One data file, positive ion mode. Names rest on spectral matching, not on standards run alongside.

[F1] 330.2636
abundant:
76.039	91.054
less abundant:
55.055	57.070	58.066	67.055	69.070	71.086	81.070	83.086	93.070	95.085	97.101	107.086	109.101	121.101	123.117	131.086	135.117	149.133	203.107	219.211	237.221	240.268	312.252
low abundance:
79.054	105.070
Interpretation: C18H35NO4, [M+H]+: 3-hydroxyhexadecanoyl glycine or an isomer (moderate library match). CCCCCCCCCCCCCC(O)CC(=O)NCC(=O)O The spectrum does not place double bonds or branches. Belongs to Organic acids and derivatives > Carboxylic acids and derivatives. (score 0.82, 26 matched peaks). Retention 320 s.
Assigned peaks: 312.252 C18H34NO3+; 237.221 C16H29O+; 219.211 C16H27+; 149.133 C11H17+; 135.117 C10H15+; 123.117 C9H15+; 121.101 C9H13+; 109.101 C8H13+; 107.086 C8H11+; 97.101 C7H13+; 95.085 C7H11+; 93.070 C7H9+; 83.086 C6H11+; 81.070 C6H9+; 79.054 C6H7+; 76.039 C2H6NO2+; 71.086 C5H11+; 69.070 C5H9+; 67.055 C5H7+; 57.070 C4H9+; 55.055 C4H7+

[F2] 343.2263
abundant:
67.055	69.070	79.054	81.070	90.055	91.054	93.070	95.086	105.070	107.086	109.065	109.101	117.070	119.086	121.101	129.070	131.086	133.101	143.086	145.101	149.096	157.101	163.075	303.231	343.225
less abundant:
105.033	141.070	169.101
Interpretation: Ion formula C22H31O3+; adduct and structure open. Confidence 1.00. Retention 321 s.
Assigned peaks: 343.225 precursor; 169.101 C13H13+; 163.075 C10H11O2+; 157.101 C12H13+; 149.096 C10H13O+; 145.101 C11H13+; 143.086 C11H11+; 141.070 C11H9+; 133.101 C10H13+; 131.086 C10H11+; 129.070 C10H9+; 121.101 C9H13+; 119.086 C9H11+; 117.070 C9H9+; 109.101 C8H13+; 109.065 C7H9O+; 107.086 C8H11+; 105.070 C8H9+; 105.033 C7H5O+; 95.086 C7H11+; 93.070 C7H9+; 91.054 C7H7+; 81.070 C6H9+; 79.054 C6H7+; 69.070 C5H9+; 67.055 C5H7+

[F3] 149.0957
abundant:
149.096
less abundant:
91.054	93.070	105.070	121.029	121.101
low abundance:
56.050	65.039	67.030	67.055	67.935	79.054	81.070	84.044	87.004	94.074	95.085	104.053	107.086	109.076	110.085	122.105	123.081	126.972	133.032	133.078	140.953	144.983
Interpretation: Ion formula C10H13O+; adduct and structure open. Confidence 1.00. Retention 323 s.
Assigned peaks: 149.096 precursor; 123.081 C8H11O+; 121.101 C9H13+; 107.086 C8H11+; 105.070 C8H9+; 95.085 C7H11+; 93.070 C7H9+; 91.054 C7H7+; 81.070 C6H9+; 79.054 C6H7+; 67.055 C5H7+; 65.039 C5H5+
Possible structures for C10H12O [M+H]+ (probability): 0.09 Mesitaldehyde, Cc1cc(C)c(C=O)c(C)c1; 0.03 Cuminaldehyde, CC(C)c1ccc(C=O)cc1; 0.03 2,4,5-trimethylbenzaldehyde, Cc1cc(C)c(C=O)cc1C; 0.85 none of these

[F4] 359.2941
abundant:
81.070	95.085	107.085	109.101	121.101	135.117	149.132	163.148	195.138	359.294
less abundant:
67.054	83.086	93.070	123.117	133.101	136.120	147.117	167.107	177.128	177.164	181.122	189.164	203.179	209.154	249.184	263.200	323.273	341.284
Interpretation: Ion formula C24H39O2+; adduct and structure open. Likely class: Steroids and steroid derivatives. Confidence 1.00. Retention 324 s.
Assigned peaks: 359.294 precursor; 341.284 C24H37O+; 323.273 C24H35+; 263.200 C17H27O2+; 249.184 C16H25O2+; 209.154 C13H21O2+; 203.179 C15H23+; 195.138 C12H19O2+; 189.164 C14H21+; 181.122 C11H17O2+; 177.164 C13H21+; 177.128 C12H17O+; 167.107 C10H15O2+; 163.148 C12H19+; 149.132 C11H17+; 147.117 C11H15+; 135.117 C10H15+; 133.101 C10H13+; 123.117 C9H15+; 121.101 C9H13+; 109.101 C8H13+; 107.085 C8H11+; 95.085 C7H11+; 93.070 C7H9+; 83.086 C6H11+; 81.070 C6H9+; 67.054 C5H7+

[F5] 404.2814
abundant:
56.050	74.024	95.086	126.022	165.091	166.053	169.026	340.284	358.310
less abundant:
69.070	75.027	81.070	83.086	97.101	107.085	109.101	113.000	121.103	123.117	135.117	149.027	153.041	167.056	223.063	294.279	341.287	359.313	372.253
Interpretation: Ion C21H42NO4S+, likely [M+H]+ of C21H41NO4S; structure open. Likely class: Carboxylic acids and derivatives. Confidence 0.96. Retention 325 s.
Assigned peaks: 340.284 C20H38NO3+; 294.279 C19H36NO+; 166.053 C5H12NO3S+; 165.091 C10H13O2+; 149.027 C5H9O3S+; 135.117 C10H15+; 126.022 C2H8NO3S+; 123.117 C9H15+; 109.101 C8H13+; 107.085 C8H11+; 97.101 C7H13+; 95.086 C7H11+; 83.086 C6H11+; 81.070 C6H9+; 75.027 C3H7S+; 74.024 C2H4NO2+; 69.070 C5H9+; 56.050 C3H6N+
Possible structures for C21H41NO4S [M+H]+ (probability): 0.15 2-(hexadecanoylamino)-4-methylsulfinylbutanoic acid, CCCCCCCCCCCCCCCC(=O)NC(CCS(C)=O)C(=O)O (in silico); 0.85 none of these

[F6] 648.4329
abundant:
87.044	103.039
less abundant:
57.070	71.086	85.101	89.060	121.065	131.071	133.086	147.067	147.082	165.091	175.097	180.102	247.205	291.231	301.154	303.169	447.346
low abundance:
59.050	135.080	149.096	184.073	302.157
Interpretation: Ion formula C33H62NO11+; adduct and structure open. Likely class: Phenol ethers. Confidence 1.00. Retention 326 s.
Assigned peaks: 301.154 C14H23NO6+•; 291.231 C19H31O2+; 247.205 C17H27O+; 180.102 C10H14NO2+; 175.097 C8H15O4+; 165.091 C10H13O2+; 149.096 C10H13O+; 135.080 C9H11O+; 133.086 C6H13O3+; 131.071 C6H11O3+; 121.065 C8H9O+; 103.039 C4H7O3+; 89.060 C4H9O2+; 87.044 C4H7O2+; 85.101 C6H13+; 71.086 C5H11+; 59.050 C3H7O+; 57.070 C4H9+

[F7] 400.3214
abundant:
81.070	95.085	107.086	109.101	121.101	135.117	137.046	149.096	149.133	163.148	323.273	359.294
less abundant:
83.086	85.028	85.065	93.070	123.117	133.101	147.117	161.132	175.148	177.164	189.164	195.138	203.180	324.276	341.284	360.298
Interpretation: Best ion formula, uncertain: C26H42NO2+. Confidence 0.58. Retention 326 s.
Assigned peaks: 359.294 C24H39O2+; 341.284 C24H37O+; 323.273 C24H35+; 203.180 C15H23+; 195.138 C12H19O2+; 189.164 C14H21+; 177.164 C13H21+; 175.148 C13H19+; 163.148 C12H19+; 161.132 C12H17+; 149.133 C11H17+; 149.096 C10H13O+; 147.117 C11H15+; 137.046 C7H7NO2+•; 135.117 C10H15+; 133.101 C10H13+; 123.117 C9H15+; 121.101 C9H13+; 109.101 C8H13+; 107.086 C8H11+; 95.085 C7H11+; 93.070 C7H9+; 85.065 C5H9O+; 85.028 C4H5O2+; 83.086 C6H11+; 81.070 C6H9+

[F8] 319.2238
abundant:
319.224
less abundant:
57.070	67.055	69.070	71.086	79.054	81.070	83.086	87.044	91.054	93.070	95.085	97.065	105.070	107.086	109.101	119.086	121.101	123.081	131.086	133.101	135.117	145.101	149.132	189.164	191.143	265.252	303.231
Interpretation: Ion formula C18H32NaO3+; adduct and structure open. This ion alone may not settle the call. Confidence 0.98. Retention 327 s.
Assigned peaks: 319.224 precursor; 191.143 C13H19O+; 189.164 C14H21+; 149.132 C11H17+; 145.101 C11H13+; 135.117 C10H15+; 133.101 C10H13+; 131.086 C10H11+; 123.081 C8H11O+; 121.101 C9H13+; 119.086 C9H11+; 109.101 C8H13+; 107.086 C8H11+; 105.070 C8H9+; 97.065 C6H9O+; 95.085 C7H11+; 93.070 C7H9+; 91.054 C7H7+; 87.044 C4H7O2+; 83.086 C6H11+; 81.070 C6H9+; 79.054 C6H7+; 71.086 C5H11+; 69.070 C5H9+; 67.055 C5H7+; 57.070 C4H9+

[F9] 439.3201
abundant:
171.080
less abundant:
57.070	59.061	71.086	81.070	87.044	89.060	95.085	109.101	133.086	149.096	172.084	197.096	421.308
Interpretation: Formula only (level 4): ion C29H43O3+; adduct uncertain. Retention 332 s.
Assigned peaks: 421.308 C29H41O2+; 197.096 C14H13O+; 171.080 C12H11O+; 149.096 C10H13O+; 109.101 C8H13+; 95.085 C7H11+; 87.044 C4H7O2+; 81.070 C6H9+; 71.086 C5H11+; 57.070 C4H9+

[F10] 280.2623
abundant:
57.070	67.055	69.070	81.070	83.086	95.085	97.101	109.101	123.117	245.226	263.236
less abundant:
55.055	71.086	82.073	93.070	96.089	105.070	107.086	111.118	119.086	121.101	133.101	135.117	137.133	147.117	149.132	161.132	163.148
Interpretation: Ion formula C18H34NO+; adduct and structure open. Likely class: Fatty Acyls. Confidence 1.00. Retention 336 s.
Assigned peaks: 263.236 C18H31O+; 245.226 C18H29+; 163.148 C12H19+; 149.132 C11H17+; 147.117 C11H15+; 137.133 C10H17+; 135.117 C10H15+; 133.101 C10H13+; 123.117 C9H15+; 121.101 C9H13+; 119.086 C9H11+; 109.101 C8H13+; 107.086 C8H11+; 105.070 C8H9+; 97.101 C7H13+; 95.085 C7H11+; 93.070 C7H9+; 83.086 C6H11+; 81.070 C6H9+; 71.086 C5H11+; 69.070 C5H9+; 67.055 C5H7+; 57.070 C4H9+; 55.055 C4H7+

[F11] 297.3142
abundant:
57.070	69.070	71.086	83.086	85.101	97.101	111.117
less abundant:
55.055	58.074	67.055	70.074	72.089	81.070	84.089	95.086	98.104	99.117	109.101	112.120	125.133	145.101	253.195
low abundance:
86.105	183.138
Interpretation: Ion formula C20H41O+; adduct and structure open. Confidence 1.00. Retention 338 s.
Assigned peaks: 125.133 C9H17+; 111.117 C8H15+; 109.101 C8H13+; 99.117 C7H15+; 97.101 C7H13+; 95.086 C7H11+; 85.101 C6H13+; 83.086 C6H11+; 81.070 C6H9+; 71.086 C5H11+; 69.070 C5H9+; 67.055 C5H7+; 57.070 C4H9+; 55.055 C4H7+
Possible structures for C20H40O [M+H]+ (probability): 0.30 phytol, CC(=CCO)CCCC(C)CCCC(C)CCCC(C)C; 0.70 none of these

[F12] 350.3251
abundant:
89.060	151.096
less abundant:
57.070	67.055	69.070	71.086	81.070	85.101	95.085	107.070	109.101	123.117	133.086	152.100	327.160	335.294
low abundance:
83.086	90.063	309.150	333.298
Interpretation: Ion C19H44NO4+, likely [M+NH4]+ of C19H40O4; structure open. Likely class: Organooxygen compounds. Confidence 0.93. Retention 338 s.
Assigned peaks: 333.298 C19H41O4+; 151.096 C6H15O4+; 123.117 C9H15+; 109.101 C8H13+; 107.070 C4H11O3+; 95.085 C7H11+; 85.101 C6H13+; 83.086 C6H11+; 81.070 C6H9+; 71.086 C5H11+; 69.070 C5H9+; 67.055 C5H7+; 57.070 C4H9+
Possible structures for C19H40O4 [M+NH4]+ (probability): 0.44 2-[2-(2-tridecoxyethoxy)ethoxy]ethanol, CCCCCCCCCCCCCOCCOCCOCCO; 0.04 2-[2-[2-(11-methyldodecoxy)ethoxy]ethoxy]ethanol, CC(C)CCCCCCCCCCOCCOCCOCCO; 0.52 none of these

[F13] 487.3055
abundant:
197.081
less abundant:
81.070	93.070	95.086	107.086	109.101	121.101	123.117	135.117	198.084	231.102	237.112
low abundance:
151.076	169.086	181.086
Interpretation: Ion formula C29H43O6+; adduct and structure open. Likely class: Prenol lipids. Confidence 1.00. Retention 340 s.
Assigned peaks: 237.112 C13H17O4+; 231.102 C14H15O3+; 197.081 C10H13O4+; 181.086 C10H13O3+; 169.086 C9H13O3+; 151.076 C9H11O2+; 135.117 C10H15+; 123.117 C9H15+; 121.101 C9H13+; 109.101 C8H13+; 107.086 C8H11+; 95.086 C7H11+; 93.070 C7H9+; 81.070 C6H9+

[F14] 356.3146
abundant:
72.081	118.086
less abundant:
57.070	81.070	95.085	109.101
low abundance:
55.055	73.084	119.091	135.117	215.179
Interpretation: Ion C21H42NO3+, likely [M+H]+ of C21H41NO3; structure open. Likely class: Carboxylic acids and derivatives. Confidence 0.99. Retention 344 s.
Assigned peaks: 135.117 C10H15+; 118.086 C5H12NO2+; 109.101 C8H13+; 95.085 C7H11+; 81.070 C6H9+; 72.081 C4H10N+; 57.070 C4H9+; 55.055 C4H7+
Possible structures for C21H41NO3 [M+H]+ (probability): 0.20 N-Palmitoyl valine, CCCCCCCCCCCCCCCC(=O)NC(C(=O)O)C(C)C; 0.03 2-(hexadecanoylamino)pentanoic acid, CCCCCCCCCCCCCCCC(=O)NC(CCC)C(=O)O; 0.77 none of these

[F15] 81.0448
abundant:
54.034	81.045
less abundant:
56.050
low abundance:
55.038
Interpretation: Ion C4H5N2+, likely [M+H]+ of C4H4N2; structure open. Confidence 0.97. Retention 347 s.
Assigned peaks: 81.045 precursor; 54.034 C3H4N+
Possible structures for C4H4N2 [M+H]+ (probability): 0.17 Pyrazine, c1cnccn1; 0.17 Pyrimidine, c1cncnc1; 0.07 Pyridazine, c1ccnnc1; 0.59 none of these

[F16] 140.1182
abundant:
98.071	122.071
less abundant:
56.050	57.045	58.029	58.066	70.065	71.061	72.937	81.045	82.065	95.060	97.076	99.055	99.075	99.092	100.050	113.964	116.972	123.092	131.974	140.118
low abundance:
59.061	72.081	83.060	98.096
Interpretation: Ion C7H14N3+, likely [M+H]+ of C7H13N3; structure open. Confidence 0.96. Retention 352 s.
Assigned peaks: 140.118 precursor; 123.092 C7H11N2+; 99.092 C5H11N2+; 98.096 C6H12N+; 98.071 C4H8N3+; 97.076 C5H9N2+; 95.060 C5H7N2+; 83.060 C4H7N2+; 82.065 C5H8N+; 81.045 C4H5N2+; 72.081 C4H10N+; 71.061 C3H7N2+; 70.065 C4H8N+; 59.061 C2H7N2+; 58.066 C3H8N+; 57.045 C2H5N2+; 56.050 C3H6N+

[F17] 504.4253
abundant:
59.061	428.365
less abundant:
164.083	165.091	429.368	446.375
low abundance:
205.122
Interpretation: Unassigned. Retention 361 s.

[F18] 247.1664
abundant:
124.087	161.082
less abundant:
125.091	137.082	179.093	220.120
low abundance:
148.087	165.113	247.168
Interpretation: Ion formula C12H19N6+; adduct and structure open. Confidence 0.97. Retention 362 s.
Assigned peaks: 247.168 precursor; 165.113 C8H13N4+; 161.082 C8H9N4+; 148.087 C8H10N3+; 137.082 C6H9N4+; 124.087 C6H10N3+

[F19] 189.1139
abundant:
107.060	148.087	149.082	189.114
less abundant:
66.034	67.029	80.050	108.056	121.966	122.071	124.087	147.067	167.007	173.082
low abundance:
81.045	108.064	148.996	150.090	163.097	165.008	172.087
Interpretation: Ion formula C10H13N4+; adduct and structure open. Confidence 0.97. Retention 464 s.
Assigned peaks: 189.114 precursor; 173.082 C9H9N4+; 172.087 C10H10N3+; 163.097 C8H11N4+; 149.082 C7H9N4+; 148.087 C8H10N3+; 147.067 C7H7N4+; 124.087 C6H10N3+; 122.071 C6H8N3+; 108.056 C5H6N3+; 107.060 C6H7N2+; 81.045 C4H5N2+; 80.050 C5H6N+; 67.029 C3H3N2+; 66.034 C4H4N+

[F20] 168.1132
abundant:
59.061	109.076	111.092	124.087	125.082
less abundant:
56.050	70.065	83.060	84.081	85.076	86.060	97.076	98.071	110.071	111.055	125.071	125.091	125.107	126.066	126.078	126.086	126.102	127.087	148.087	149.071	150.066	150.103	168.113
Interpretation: Ion formula C8H14N3O+; adduct and structure open. Confidence 0.99. Retention 465 s.
Assigned peaks: 168.113 precursor; 150.103 C8H12N3+; 127.087 C6H11N2O+; 126.102 C6H12N3+; 126.066 C5H8N3O+; 125.107 C7H13N2+; 125.071 C6H9N2O+; 124.087 C6H10N3+; 111.092 C6H11N2+; 111.055 C5H7N2O+; 110.071 C5H8N3+; 109.076 C6H9N2+; 98.071 C4H8N3+; 97.076 C5H9N2+; 86.060 C4H8NO+; 85.076 C4H9N2+; 84.081 C5H10N+; 83.060 C4H7N2+; 70.065 C4H8N+; 59.061 C2H7N2+; 56.050 C3H6N+

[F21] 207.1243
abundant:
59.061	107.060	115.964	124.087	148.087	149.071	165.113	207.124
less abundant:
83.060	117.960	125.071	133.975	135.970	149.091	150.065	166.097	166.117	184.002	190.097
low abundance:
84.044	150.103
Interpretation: Best ion formula, uncertain: C10H15N4O+. Confidence 0.70. Retention 466 s.
Assigned peaks: 207.124 precursor; 190.097 C10H12N3O+; 166.097 C8H12N3O+; 165.113 C8H13N4+; 150.103 C8H12N3+; 150.065 C7H8N3O+; 149.071 C8H9N2O+; 148.087 C8H10N3+; 125.071 C6H9N2O+; 124.087 C6H10N3+; 107.060 C6H7N2+; 84.044 C4H6NO+; 83.060 C4H7N2+; 59.061 C2H7N2+

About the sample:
Sample origin: Mus musculus
MS platform: Q-Exactive
Preparation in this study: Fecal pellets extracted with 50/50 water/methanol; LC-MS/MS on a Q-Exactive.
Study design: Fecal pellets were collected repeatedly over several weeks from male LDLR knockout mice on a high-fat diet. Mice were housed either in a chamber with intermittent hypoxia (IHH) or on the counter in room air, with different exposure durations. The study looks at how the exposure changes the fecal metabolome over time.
Sample: material: feces; latitude and longitude as deposited: 32.84 N, 117.26 W; extract: 50/50 water/methanol; genotype: LDLR knockout; treatment: intermittent hypoxia (IHH); setting: In chamber; dose: 4 weeks; medium: high-fat diet; time: collection 9; cage: 10
Title: Mouse Fecal Metabolites
